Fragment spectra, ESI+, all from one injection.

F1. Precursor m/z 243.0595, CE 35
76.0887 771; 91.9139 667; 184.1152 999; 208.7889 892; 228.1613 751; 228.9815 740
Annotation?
No annotation. Eluted at 8.4 min.

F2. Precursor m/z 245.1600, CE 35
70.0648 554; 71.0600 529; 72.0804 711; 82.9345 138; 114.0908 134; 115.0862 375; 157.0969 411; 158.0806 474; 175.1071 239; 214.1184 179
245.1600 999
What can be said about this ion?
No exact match. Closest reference: Symmetric dimethylarginine, CN=C(NC)NCCCC(N)C(=O)O ([M+H]+ 203.1503), shifted by +42.0106 (+C2H2O). So [M+H]+ of C10H20N4O3. The formula is firmer than the structure. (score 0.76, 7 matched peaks). Eluted at 8.7 min.

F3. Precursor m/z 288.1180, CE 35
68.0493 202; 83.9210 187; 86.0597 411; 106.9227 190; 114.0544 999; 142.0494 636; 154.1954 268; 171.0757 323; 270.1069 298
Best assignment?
Ion C11H18N3O6+, likely [M+H]+ of C11H17N3O6; structure open. Class: Carboxylic acids and derivatives. Confidence 0.80. Eluted at 8.7 min.

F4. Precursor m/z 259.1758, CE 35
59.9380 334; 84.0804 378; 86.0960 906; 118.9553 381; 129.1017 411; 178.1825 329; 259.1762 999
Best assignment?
The ion is C11H23N4O3+. Another ion of the same compound would help confirm this. Confidence 0.98. Eluted at 8.9 min.

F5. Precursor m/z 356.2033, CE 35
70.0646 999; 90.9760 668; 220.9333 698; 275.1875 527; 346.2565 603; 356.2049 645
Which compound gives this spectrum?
No confident match or formula. Eluted at 9.6 min.

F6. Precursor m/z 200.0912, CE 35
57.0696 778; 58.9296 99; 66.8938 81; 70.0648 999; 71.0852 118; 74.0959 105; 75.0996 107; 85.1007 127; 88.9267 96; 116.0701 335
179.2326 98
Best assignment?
Fragments: 116.0701 C5H10NO2+, 85.1007 C6H13+, 70.0648 C4H8N+, 57.0696 C4H9+. The ion is C9H14NO4+. Class: Carboxylic acids and derivatives. Confidence 0.94. Eluted at 9.6 min.

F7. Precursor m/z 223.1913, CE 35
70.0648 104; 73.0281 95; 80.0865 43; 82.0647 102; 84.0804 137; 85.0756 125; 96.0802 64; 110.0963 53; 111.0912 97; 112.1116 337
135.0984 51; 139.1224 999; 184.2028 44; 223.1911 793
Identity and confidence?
Ion C12H23N4+, likely [M+H]+ of C12H22N4; structure open. Confidence 0.92. Eluted at 9.7 min.
Ranked candidates for C12H22N4 [M+H]+: 36% CC(C)(C#N)NCCCCNC(C)(C)C#N; 6% CC1CN(CCCCC2(C)CN=CN2)C=N1; 4% CN1C=CN(CCCCN2C=CN(C)C2)C1; 54% none of these

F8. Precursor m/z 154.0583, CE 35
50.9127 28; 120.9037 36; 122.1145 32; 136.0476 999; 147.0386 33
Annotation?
The ion is C4H9N3NaO2+. Confidence 0.92. Eluted at 9.8 min.
Ranked candidates for C4H9N3O2 [M+Na]+: 48% Creatine, CN(CC(=O)O)C(=N)N; 52% none of these

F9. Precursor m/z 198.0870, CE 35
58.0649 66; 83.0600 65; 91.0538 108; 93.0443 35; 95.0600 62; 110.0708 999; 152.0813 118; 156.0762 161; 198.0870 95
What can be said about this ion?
Peaks explained: 156.0762 C6H10N3O2+, 152.0813 C7H10N3O+, 110.0708 C5H8N3+. C8H11N3O3, seen as [M+H]+. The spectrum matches N-Acetylhistidine, CC(=O)NC(Cc1c[nH]cn1)C(=O)O (MSI level 2). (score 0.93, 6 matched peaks). Eluted at 9.9 min.

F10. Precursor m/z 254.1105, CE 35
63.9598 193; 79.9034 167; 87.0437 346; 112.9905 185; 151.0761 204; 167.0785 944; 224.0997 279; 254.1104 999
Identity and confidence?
The ion is C9H17N3NaO4+. Confidence 0.96. Eluted at 10.0 min.

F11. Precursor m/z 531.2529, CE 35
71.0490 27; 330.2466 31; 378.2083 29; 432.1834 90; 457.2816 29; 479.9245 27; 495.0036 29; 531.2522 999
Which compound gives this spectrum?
Unassigned. Eluted at 10.1 min.

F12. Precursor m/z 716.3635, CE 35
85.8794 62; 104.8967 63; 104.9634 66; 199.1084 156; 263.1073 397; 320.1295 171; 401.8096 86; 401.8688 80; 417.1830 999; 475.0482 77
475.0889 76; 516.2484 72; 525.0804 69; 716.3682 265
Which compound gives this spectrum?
No annotation. Eluted at 10.2 min.

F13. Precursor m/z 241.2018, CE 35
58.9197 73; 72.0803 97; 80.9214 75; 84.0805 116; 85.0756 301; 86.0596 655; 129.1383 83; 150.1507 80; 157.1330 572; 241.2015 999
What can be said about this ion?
Ion C12H25N4O+, likely [M+H]+ of C12H24N4O; structure open. Class: Carboxylic acids and derivatives. Confidence 0.93. Eluted at 10.4 min.

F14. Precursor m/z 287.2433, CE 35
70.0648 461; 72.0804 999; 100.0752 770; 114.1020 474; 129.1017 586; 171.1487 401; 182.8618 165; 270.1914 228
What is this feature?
Ion C14H31N4O2+, likely [M+H]+ of C14H30N4O2; structure open. Confidence 0.93. Eluted at 10.4 min.
Ranked candidates for C14H30N4O2 [M+H]+: 41% N1,N12-Diacetylspermine, CC(=O)NCCCNCCCCNCCCNC(C)=O; 4% CC(=O)N(CCCN)CCCCN(CCCN)C(C)=O; 55% none of these

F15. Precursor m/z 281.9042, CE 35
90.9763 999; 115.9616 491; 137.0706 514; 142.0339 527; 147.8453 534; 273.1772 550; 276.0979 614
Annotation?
No annotation. Eluted at 10.8 min.

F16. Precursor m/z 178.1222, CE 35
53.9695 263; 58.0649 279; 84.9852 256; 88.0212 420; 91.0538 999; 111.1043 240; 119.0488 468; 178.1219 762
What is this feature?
The ion is C11H16NO+. Confidence 1.00. Eluted at 11.0 min.
Ranked candidates for C11H16NO [M]+: 31% trimethyl(phenacyl)azanium, C[N+](C)(C)CC(=O)c1ccccc1; 69% none of these

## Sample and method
Sample origin: Homo sapiens
Mass spectrometer: Obitrap ID-X Tribrid
Study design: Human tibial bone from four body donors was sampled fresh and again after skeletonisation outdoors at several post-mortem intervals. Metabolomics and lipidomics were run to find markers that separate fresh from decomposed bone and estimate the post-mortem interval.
Sample: method: HILIC, positive ESI, metabolomics; material: tibial bone; decomposition stage: Fresh; clinical group: deceased body donor; time: 2-10 days (fresh, pre-placement)
Project: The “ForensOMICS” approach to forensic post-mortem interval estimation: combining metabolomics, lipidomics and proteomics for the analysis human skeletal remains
